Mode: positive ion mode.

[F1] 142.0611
(44.049,3) "C2H6N+ (loss of C3H2N2O2)"
(70.065,12) "C4H8N+ (loss of CN2O2)"
(75.055,1) "C2H7N2O+ (loss of C3HNO)"
(82.029,18) "C4H4NO+ (loss of CH4N2O)"
(84.081,2)
(85.065,1)
(86.060,1) "C4H8NO+ (loss of CN2O)"
(96.044,2)
(96.081,5)
(98.060,2)
(99.055,11) "C4H7N2O+ (loss of HNCO)"
(114.066,4) "C4H8N3O+ (loss of CO)"
(114.091,4)
(142.061,100) "C5H8N3O2+ (precursor)"
-> Ion C5H8N3O2+, likely [M+H]+ of C5H7N3O2; structure open. Likely class: Diazines. Estimated probability 0.96. CE 30.
Ranked candidates for C5H7N3O2 [M+H]+: 6-Amino-1-methyluracil, Cn1c(N)cc(=O)[nH]c1=O: 17%; not listed: 83%

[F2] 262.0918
(59.049,3)
(60.081,6) "C3H10N+"
(85.028,100) "C4H5O2+ (loss of C6H11NO5)"
(98.060,6) "C5H8NO+ (loss of C5H8O6)"
(101.023,4)
(101.060,4) "C5H9O2+ (loss of C5H7NO5)"
(103.039,6) "C4H7O3+ (loss of C6H9NO4)"
(144.065,11) "C6H10NO3+ (loss of C4H6O4)"
(144.102,3)
(145.049,10) "C6H9O4+ (loss of C4H7NO3)"
(203.091,4) "C9H15O5+ (loss of CHNO2)"
(226.849,3)
(244.081,5) "C10H14NO6+ (loss of H2O)"
(262.092,12) "C10H16NO7+ (precursor)"
-> Ion formula probably C10H16NO7+. Estimated probability 0.71. CE 30.

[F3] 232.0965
(70.065,2)
(85.028,6) "C4H5O2+ (loss of C9H9NO)"
(93.070,3)
(103.054,2)
(121.065,100) "C8H9O+ (loss of C5H5NO2)"
(152.107,32)
(186.091,16) "C12H12NO+ (loss of CH2O2)"
(201.021,11)
(201.087,2)
(214.086,14) "C13H12NO2+ (loss of H2O)"
(226.842,2)
(226.845,3)
(226.852,5)
(232.096,30) "C13H14NO3+ (precursor)"
-> The ion is C13H14NO3+. Estimated probability 0.99. CE 30.

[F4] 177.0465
(131.068,16)
(141.070,15) "C11H9+ (loss of HCl)"
(142.078,79) "C11H10+•"
(149.015,4) "C9H6Cl+ (loss of C2H4)"
(159.080,3)
(162.023,5)
(169.076,8)
(177.047,100) "C11H10Cl+ (precursor)"
-> Ion formula probably C11H10Cl+. Estimated probability 0.51. CE 30.

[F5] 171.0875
(70.065,22) "C4H8N+ (loss of C2H3N3O2)"
(72.044,2)
(83.060,2)
(89.071,3) "C3H9N2O+ (loss of C3H2N2O)"
(96.068,4)
(111.055,5) "C5H7N2O+ (loss of CH4N2O)"
(112.076,20)
(125.071,8)
(139.038,4)
(141.066,2)
(153.066,5)
(155.056,3) "C5H7N4O2+ (loss of CH4)"
(156.064,66) "C5H8N4O2+•"
(171.088,100) "C6H11N4O2+ (precursor)"
-> The ion is C6H11N4O2+. Likely class: Diazines. Estimated probability 1.00. CE 30.
